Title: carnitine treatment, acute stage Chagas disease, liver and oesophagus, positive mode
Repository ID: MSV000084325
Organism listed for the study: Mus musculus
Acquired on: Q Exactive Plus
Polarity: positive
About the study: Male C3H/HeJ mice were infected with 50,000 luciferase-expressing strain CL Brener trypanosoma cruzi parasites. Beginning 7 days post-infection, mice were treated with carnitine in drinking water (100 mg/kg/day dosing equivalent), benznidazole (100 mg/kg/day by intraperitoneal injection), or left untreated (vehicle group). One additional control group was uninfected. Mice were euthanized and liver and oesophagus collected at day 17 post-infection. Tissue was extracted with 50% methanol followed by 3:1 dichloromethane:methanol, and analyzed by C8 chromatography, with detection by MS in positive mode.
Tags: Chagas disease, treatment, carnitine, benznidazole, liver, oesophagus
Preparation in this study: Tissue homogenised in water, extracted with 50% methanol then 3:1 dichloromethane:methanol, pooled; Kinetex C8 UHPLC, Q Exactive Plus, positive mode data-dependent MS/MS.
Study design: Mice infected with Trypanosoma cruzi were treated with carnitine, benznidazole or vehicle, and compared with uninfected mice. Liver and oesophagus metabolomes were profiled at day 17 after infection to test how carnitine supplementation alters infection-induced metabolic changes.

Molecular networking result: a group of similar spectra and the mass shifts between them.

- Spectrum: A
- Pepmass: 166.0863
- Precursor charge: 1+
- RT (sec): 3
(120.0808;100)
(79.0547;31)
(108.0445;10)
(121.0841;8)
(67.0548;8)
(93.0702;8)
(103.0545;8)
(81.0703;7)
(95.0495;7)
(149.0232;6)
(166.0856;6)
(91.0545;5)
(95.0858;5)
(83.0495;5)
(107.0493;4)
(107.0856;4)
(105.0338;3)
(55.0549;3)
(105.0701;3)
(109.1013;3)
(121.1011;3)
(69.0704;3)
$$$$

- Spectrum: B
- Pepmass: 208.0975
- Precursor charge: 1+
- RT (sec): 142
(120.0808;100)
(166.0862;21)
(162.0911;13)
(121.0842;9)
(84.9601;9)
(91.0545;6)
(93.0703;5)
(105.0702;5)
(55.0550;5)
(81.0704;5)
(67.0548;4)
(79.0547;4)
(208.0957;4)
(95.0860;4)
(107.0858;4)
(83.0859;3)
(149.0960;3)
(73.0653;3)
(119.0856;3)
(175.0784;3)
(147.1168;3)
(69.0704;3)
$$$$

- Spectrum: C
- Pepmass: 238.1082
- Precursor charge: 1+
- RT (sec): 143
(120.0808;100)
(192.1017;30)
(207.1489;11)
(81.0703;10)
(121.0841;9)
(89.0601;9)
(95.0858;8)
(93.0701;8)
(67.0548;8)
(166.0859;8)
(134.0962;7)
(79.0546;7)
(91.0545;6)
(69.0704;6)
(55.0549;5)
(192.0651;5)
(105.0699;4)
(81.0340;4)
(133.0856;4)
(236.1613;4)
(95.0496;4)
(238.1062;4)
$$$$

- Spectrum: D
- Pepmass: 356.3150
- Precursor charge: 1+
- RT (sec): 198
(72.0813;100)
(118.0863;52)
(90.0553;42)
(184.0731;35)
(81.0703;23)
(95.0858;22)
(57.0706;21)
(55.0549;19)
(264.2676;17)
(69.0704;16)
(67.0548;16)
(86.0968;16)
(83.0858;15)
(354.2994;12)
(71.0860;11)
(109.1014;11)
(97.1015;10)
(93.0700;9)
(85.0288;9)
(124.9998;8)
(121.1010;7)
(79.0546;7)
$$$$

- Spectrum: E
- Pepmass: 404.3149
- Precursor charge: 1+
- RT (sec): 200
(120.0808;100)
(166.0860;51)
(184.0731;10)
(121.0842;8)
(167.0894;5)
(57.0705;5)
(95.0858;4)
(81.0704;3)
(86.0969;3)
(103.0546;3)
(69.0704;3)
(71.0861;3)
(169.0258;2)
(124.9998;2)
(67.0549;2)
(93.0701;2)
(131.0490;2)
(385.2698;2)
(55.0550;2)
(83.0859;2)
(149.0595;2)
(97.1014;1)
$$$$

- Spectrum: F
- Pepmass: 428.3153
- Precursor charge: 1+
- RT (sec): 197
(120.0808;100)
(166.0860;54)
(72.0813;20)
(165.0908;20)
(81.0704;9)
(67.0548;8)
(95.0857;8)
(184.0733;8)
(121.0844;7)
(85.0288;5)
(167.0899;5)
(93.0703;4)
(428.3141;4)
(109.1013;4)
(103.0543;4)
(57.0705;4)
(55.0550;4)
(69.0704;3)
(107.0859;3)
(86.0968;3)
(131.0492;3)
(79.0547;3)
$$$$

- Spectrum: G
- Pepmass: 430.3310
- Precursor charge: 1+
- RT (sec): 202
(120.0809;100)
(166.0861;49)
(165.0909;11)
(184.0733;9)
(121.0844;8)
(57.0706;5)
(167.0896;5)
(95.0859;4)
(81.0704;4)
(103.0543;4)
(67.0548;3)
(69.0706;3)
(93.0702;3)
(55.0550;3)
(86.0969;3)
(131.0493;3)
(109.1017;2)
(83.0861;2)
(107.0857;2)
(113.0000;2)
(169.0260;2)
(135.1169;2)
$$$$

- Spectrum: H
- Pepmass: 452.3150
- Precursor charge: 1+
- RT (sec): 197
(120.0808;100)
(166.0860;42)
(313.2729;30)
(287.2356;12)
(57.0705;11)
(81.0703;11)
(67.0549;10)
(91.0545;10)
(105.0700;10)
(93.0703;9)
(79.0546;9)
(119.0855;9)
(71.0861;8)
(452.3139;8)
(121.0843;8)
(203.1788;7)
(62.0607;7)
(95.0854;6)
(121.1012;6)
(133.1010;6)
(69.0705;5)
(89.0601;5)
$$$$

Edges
C = B +CH2O (30.0106)
G = B +C16H30 (222.2335)
F = B +C16H28 (220.2177)
B = A +C2H2O (42.0112)
H = B +C18H28 (244.2175)
G = E +C2H2 (26.0161)
E = D +C4 (47.9999)

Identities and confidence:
B: Tentative: N-acetylphenylalanine (C11H13NO3, [M+H]+), CC(=O)NC(Cc1ccccc1)C(=O)O, or a close isomer.
C: B +CH2O, so C12H15NO4 as [M+H]+; structure inferred from the neighbour only.
G: Assigned ions: 166.0861 C9H12NO2+, 165.0909 C10H13O2+, 120.0809 C8H10N+. Likely formula C27H43NO3 ([M+H]+, ion C27H44NO3+).
F: Likely formula C27H41NO3 ([M+H]+, ion C27H42NO3+).
A: Assigned ions: 120.0808 C8H10N+, 79.0547 C6H7+. Likely formula C9H11NO2 ([M+H]+, ion C9H12NO2+).
H: Likely formula C29H41NO3 ([M+H]+, ion C29H42NO3+). Class: Carboxylic acids and derivatives.
E: Diagnostic: 120.0808 phenylalanine immonium. C25H41NO3, seen as [M+H]+. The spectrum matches Phe-C16:0, CCCCCCCCCCCCCCCC(=O)NC(Cc1ccccc1)C(=O)O (MSI level 2). Ambiguous: FA 16:0 amide of phenylalanine fits too.
D: [M+H]+ of C21H41NO3; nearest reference C(CCCCCCCCCC)CCCCC(=O)NC(C(=O)O)C(C)C, or a close isomer. Could also be CCCCCCCCCCCCCCCC(=O)NC(CCC)C(=O)O.
